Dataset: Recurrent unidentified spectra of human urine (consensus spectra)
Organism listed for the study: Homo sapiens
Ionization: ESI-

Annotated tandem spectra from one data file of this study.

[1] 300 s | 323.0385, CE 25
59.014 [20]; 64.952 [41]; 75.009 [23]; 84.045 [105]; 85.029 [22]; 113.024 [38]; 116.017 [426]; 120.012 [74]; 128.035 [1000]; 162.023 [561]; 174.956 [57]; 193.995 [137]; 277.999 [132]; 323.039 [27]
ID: Ion C10H15N2O6S2-, likely [M-H]- of C10H16N2O6S2; structure open. Class: Carboxylic acids and derivatives. Confidence 0.98.
Chance of each structure for C10H16N2O6S2 [M-H]-: N,N'-Diacetyl-L-cystine, CC(=O)NC(CSSCC(NC(C)=O)C(=O)O)C(=O)O (0.33); something else (0.67)
Peaks: 64.952: HS2-; 84.045: C4H6NO-; 116.017: C4H6NOS-; 120.012: C3H6NO2S-; 128.035: C5H6NO3- (loss of C5H9NO3S2); 162.023: C5H8NO3S- (loss of C5H7NO3S); 193.995: C5H8NO3S2- (loss of C5H7NO3); 323.039: C10H15N2O6S2- (precursor)

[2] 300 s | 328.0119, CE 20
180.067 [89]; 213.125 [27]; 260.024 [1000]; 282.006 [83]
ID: The ion is C10H11NNaO8S-. This ion alone may not settle the call. Confidence 0.92.
Peaks: 180.067: C9H10NO3- (loss of CHNaO5S); 260.024: C9H10NO6S- (loss of CHNaO2); 282.006: C9H9NNaO6S- (loss of CH2O2)

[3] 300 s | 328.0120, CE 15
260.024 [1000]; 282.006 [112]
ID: The ion is C10H11NNaO8S-. This ion alone may not settle the call. Confidence 0.90.
Peaks: 260.024: C9H10NO6S- (loss of CHNaO2); 282.006: C9H9NNaO6S- (loss of CH2O2)

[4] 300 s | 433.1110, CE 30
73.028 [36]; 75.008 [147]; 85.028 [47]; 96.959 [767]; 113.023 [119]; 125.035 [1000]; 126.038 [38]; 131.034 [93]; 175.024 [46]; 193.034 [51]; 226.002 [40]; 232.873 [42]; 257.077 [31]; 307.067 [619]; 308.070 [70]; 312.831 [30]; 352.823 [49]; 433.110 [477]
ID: The ion is C16H21N2O12-. Confidence 0.98.
Peaks: 75.008: C2H3O3-; 113.023: C5H5O3-; 125.035: C5H5N2O2-; 131.034: C5H7O4-; 175.024: C6H7O6-; 307.067: C11H15O10- (loss of C5H6N2O2); 433.110: C16H21N2O12- (precursor)

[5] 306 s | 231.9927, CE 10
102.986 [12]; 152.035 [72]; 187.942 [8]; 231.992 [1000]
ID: Ion C7H6NO6S-, likely [M-H]- of C7H7NO6S; structure open. Confidence 0.95.
Chance of each structure for C7H7NO6S [M-H]-: Cc1ccc(OS(=O)(=O)O)cc1[N+](=O)[O-] (in silico) (0.05); Cc1cc([N+](=O)[O-])ccc1OS(=O)(=O)O (in silico) (0.03); (3-carbamoyl-4-hydroxyphenyl) hydrogen sulfate, NC(=O)c1cc(OS(=O)(=O)O)ccc1O (0.03); something else (0.89)
Peaks: 102.986: C3H3O2S- (loss of C4H3NO4); 152.035: C7H6NO3- (loss of SO3); 231.992: C7H6NO6S- (precursor)

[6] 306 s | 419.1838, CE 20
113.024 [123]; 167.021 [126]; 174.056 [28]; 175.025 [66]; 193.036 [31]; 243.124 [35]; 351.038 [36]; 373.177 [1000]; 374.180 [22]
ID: Precursor ion composition C21H27N2O7-; no structure assigned.
Peaks: 113.024: C5H5O3-; 167.021: C4H7O7-; 175.025: C6H7O6-; 373.177: C20H25N2O5- (loss of CH2O2)

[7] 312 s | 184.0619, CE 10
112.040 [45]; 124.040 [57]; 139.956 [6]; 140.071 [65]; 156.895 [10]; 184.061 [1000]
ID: The ion is C8H10NO4-. Confidence 1.00.
Peaks: 112.040: C5H6NO2- (loss of C3H4O2); 124.040: C6H6NO2- (loss of C2H4O2); 140.071: C7H10NO2- (loss of CO2); 184.061: C8H10NO4- (precursor)

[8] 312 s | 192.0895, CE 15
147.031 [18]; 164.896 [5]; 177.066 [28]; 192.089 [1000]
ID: Ion C8H10N5O-, likely [M-H]- of C8H11N5O; structure open. Confidence 0.91.
Peaks: 177.066: C7H7N5O-•; 192.089: C8H10N5O- (precursor)

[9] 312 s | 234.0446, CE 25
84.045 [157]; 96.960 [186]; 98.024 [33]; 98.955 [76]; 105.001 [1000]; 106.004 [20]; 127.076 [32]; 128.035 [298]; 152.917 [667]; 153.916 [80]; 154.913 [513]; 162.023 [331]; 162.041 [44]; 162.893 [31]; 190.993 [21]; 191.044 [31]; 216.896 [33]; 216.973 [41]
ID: Ion C8H12NO5S-, likely [M-H]- of C8H13NO5S; structure open. Confidence 0.98.
Chance of each structure for C8H13NO5S [M-H]-: S(2-carboxyethyl)mercapturic acid, CC(=O)NC(CSCCC(=O)O)C(=O)O (0.39); something else (0.61)
Peaks: 84.045: C4H6NO- (loss of C4H6O4S); 96.960: HO4S- (loss of C8H11NO); 105.001: C3H5O2S- (loss of C5H7NO3); 128.035: C5H6NO3- (loss of C3H6O2S); 162.023: C5H8NO3S- (loss of C3H4O2); 162.041: C5H8NO5- (loss of C3H4S)

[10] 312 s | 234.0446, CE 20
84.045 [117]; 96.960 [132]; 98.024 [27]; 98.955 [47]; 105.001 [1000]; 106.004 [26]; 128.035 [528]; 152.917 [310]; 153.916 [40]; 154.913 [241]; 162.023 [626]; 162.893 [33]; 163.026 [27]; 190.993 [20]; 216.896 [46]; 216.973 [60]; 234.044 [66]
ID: Ion C8H12NO5S-, likely [M-H]- of C8H13NO5S; structure open. Class: Carboxylic acids and derivatives. Confidence 0.99.
Chance of each structure for C8H13NO5S [M-H]-: S(2-carboxyethyl)mercapturic acid, CC(=O)NC(CSCCC(=O)O)C(=O)O (0.29); something else (0.71)
Peaks: 84.045: C4H6NO- (loss of C4H6O4S); 96.960: HO4S- (loss of C8H11NO); 105.001: C3H5O2S- (loss of C5H7NO3); 128.035: C5H6NO3- (loss of C3H6O2S); 162.023: C5H8NO3S- (loss of C3H4O2); 234.044: C8H12NO5S- (precursor)

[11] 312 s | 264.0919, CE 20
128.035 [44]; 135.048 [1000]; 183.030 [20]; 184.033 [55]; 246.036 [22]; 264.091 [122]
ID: Ion C10H18NO5S-, likely [M-H]- of C10H19NO5S; structure open. Confidence 0.98.
Peaks: 128.035: C5H6NO3- (loss of C5H12O2S); 135.048: C5H11O2S- (loss of C5H7NO3); 264.091: C10H18NO5S- (precursor)

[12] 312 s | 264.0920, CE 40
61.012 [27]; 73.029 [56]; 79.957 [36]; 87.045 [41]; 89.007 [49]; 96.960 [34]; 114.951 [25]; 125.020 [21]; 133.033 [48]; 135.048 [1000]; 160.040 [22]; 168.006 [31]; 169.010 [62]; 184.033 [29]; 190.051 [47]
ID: Ion C10H18NO5S-, likely [M-H]- of C10H19NO5S; structure open. Confidence 0.93.
Peaks: 73.029: C3H5O2- (loss of C7H13NO3S); 87.045: C4H7O2- (loss of C6H11NO3S); 89.007: C3H5OS- (loss of C7H13NO4); 133.033: C5H9O2S- (loss of C5H9NO3); 135.048: C5H11O2S- (loss of C5H7NO3)

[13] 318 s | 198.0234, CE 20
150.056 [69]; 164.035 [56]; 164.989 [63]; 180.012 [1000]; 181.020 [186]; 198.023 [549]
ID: The ion is C8H8NO3S-. Confidence 0.99.
Peaks: 150.056: C8H8NO2- (loss of OS); 164.035: C8H6NO3- (loss of H2S); 180.012: C8H6NO2S- (loss of H2O); 181.020: C8H7NO2S-•; 198.023: C8H8NO3S- (precursor)

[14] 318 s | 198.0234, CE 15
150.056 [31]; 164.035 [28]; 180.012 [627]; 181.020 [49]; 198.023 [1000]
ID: The ion is C8H8NO3S-. Confidence 0.99.
Peaks: 150.056: C8H8NO2- (loss of OS); 164.035: C8H6NO3- (loss of H2S); 180.012: C8H6NO2S- (loss of H2O); 198.023: C8H8NO3S- (precursor)

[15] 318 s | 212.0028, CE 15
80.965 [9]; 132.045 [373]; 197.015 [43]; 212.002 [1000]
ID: Ion C8H6NO4S-, likely [M-H]- of C8H7NO4S; structure open. Confidence 0.97.
Chance of each structure for C8H7NO4S [M-H]-: Indoxyl sulfate, O=S(=O)(O)Oc1c[nH]c2ccccc12 (0.13); something else (0.87)
Peaks: 132.045: C8H6NO- (loss of SO3); 212.002: C8H6NO4S- (precursor)

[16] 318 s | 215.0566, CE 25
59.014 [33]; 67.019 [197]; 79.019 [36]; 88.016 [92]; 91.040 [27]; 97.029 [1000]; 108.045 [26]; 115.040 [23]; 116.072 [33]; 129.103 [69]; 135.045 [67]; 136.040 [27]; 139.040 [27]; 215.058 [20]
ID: Ion C9H11O6-, likely [M-H]- of C9H12O6; structure open. Confidence 0.91.
Peaks: 67.019: C4H3O- (loss of C5H8O5); 97.029: C5H5O2- (loss of C4H6O4); 135.045: C8H7O2- (loss of CH4O4); 215.058: C9H11O6- (precursor)

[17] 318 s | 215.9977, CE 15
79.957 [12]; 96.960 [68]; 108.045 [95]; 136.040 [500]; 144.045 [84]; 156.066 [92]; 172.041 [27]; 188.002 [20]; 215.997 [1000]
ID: Ion C7H6NO5S-, likely [M-H]- of C7H7NO5S; structure open. Class: Organic sulfuric acids and derivatives. Confidence 0.99.
Chance of each structure for C7H7NO5S [M-H]-: (2-formamidophenyl) hydrogen sulfate, O=CNc1ccccc1OS(=O)(=O)O (0.22); O=CNc1cccc(OS(=O)(=O)O)c1 (in silico) (0.06); something else (0.72)
Peaks: 96.960: HO4S- (loss of C7H5NO); 108.045: C6H6NO- (loss of CO4S); 136.040: C7H6NO2- (loss of SO3); 215.997: C7H6NO5S- (precursor)

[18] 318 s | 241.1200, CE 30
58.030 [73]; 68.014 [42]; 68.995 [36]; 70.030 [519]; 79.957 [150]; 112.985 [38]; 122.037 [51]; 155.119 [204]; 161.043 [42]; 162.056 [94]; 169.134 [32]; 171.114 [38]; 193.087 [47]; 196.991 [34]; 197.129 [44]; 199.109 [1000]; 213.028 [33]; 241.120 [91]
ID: Ion C11H17N2O4-, likely [M-H]- of C11H18N2O4; structure open. Confidence 0.97.
Chance of each structure for C11H18N2O4 [M-H]-: Naepl, CC(=O)NC(CCCCNC=CC=O)C(=O)O (0.11); something else (0.89)
Peaks: 58.030: C2H4NO- (loss of C9H13NO3); 68.014: C3H2NO- (loss of C8H15NO3); 70.030: C3H4NO- (loss of C8H13NO3); 155.119: C8H15N2O- (loss of C3H2O3); 162.056: C9H8NO2- (loss of C2H9NO2); 197.129: C10H17N2O2- (loss of CO2); 199.109: C9H15N2O3- (loss of C2H2O); 241.120: C11H17N2O4- (precursor)

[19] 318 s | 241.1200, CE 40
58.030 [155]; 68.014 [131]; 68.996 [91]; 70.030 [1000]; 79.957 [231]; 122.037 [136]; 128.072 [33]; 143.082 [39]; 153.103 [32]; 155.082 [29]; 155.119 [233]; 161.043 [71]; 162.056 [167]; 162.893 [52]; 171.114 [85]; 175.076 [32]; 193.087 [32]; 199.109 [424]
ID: Ion C11H17N2O4-, likely [M-H]- of C11H18N2O4; structure open. Confidence 0.97.
Chance of each structure for C11H18N2O4 [M-H]-: Naepl, CC(=O)NC(CCCCNC=CC=O)C(=O)O (0.11); something else (0.89)
Peaks: 58.030: C2H4NO- (loss of C9H13NO3); 68.014: C3H2NO- (loss of C8H15NO3); 70.030: C3H4NO- (loss of C8H13NO3); 122.037: C7H6O2-•; 155.119: C8H15N2O- (loss of C3H2O3); 162.056: C9H8NO2- (loss of C2H9NO2); 171.114: C8H15N2O2- (loss of C3H2O2); 199.109: C9H15N2O3- (loss of C2H2O)

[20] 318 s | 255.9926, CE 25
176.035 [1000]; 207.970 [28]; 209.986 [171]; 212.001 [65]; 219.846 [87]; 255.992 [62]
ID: The ion is C9H6NO6S-. Confidence 1.00.
Peaks: 176.035: C9H6NO3- (loss of SO3); 212.001: C8H6NO4S- (loss of CO2); 255.992: C9H6NO6S- (precursor)

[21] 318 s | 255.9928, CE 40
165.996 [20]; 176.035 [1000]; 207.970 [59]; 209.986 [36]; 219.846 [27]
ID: The ion is C9H6NO6S-. Confidence 1.00.
Peaks: 176.035: C9H6NO3- (loss of SO3)

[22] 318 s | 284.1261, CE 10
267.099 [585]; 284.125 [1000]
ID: The ion is C12H18N3O5-. This ion alone may not settle the call. Confidence 0.97.
Peaks: 267.099: C12H15N2O5- (loss of NH3); 284.125: C12H18N3O5- (precursor)

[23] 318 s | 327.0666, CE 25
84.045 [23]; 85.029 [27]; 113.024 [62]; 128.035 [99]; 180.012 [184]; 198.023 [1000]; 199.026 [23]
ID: Ion C13H15N2O6S-, likely [M-H]- of C13H16N2O6S; structure open. Confidence 0.91.
Peaks: 113.024: C5H5O3-; 128.035: C5H6NO3- (loss of C8H9NO3S); 180.012: C8H6NO2S- (loss of C5H9NO4); 198.023: C8H8NO3S- (loss of C5H7NO3)

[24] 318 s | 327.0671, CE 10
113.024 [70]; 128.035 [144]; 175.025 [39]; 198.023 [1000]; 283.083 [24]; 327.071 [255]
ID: Ion C13H15N2O6S-, likely [M-H]- of C13H16N2O6S; structure open. Confidence 0.91.
Peaks: 113.024: C5H5O3-; 128.035: C5H6NO3- (loss of C8H9NO3S); 198.023: C8H8NO3S- (loss of C5H7NO3)

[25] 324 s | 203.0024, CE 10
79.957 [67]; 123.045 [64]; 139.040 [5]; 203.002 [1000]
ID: Ion C7H7O5S-, likely [M-H]- of C7H8O5S; structure open. Confidence 0.96.
Chance of each structure for C7H8O5S [M-H]-: 4-methoxy-3-oxocyclohexa-1,5-diene-1-sulfonic acid, COC1C=CC(S(=O)(=O)O)=CC1=O (0.09); Cc1ccc(OS(=O)(=O)O)c(O)c1 (0.08); orcinol sulfate, Cc1cc(O)cc(OS(=O)(=O)O)c1 (0.08); something else (0.75)
Peaks: 123.045: C7H7O2- (loss of SO3); 139.040: C7H7O3- (loss of O2S); 203.002: C7H7O5S- (precursor)

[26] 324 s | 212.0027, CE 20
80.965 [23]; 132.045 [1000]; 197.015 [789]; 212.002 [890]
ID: Ion C8H6NO4S-, likely [M-H]- of C8H7NO4S; structure open. Confidence 0.97.
Chance of each structure for C8H7NO4S [M-H]-: Indoxyl sulfate, O=S(=O)(O)Oc1c[nH]c2ccccc12 (0.13); something else (0.87)
Peaks: 132.045: C8H6NO- (loss of SO3); 212.002: C8H6NO4S- (precursor)

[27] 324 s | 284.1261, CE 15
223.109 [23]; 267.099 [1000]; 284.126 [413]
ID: The ion is C12H18N3O5-. This ion alone may not settle the call. Confidence 0.96.
Peaks: 267.099: C12H15N2O5- (loss of NH3); 284.126: C12H18N3O5- (precursor)

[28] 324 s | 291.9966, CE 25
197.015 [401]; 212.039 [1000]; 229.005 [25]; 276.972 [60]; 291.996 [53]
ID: Ion C9H10NO6S2-, likely [M-H]- of C9H11NO6S2; structure open. Confidence 0.91.
Peaks: 197.015: C8H7NO3S-•; 212.039: C9H10NO3S- (loss of SO3); 291.996: C9H10NO6S2- (precursor)

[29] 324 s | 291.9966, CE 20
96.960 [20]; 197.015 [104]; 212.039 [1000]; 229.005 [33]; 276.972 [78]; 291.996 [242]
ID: Ion C9H10NO6S2-, likely [M-H]- of C9H11NO6S2; structure open. Confidence 0.91.
Peaks: 197.015: C8H7NO3S-•; 212.039: C9H10NO3S- (loss of SO3); 291.996: C9H10NO6S2- (precursor)
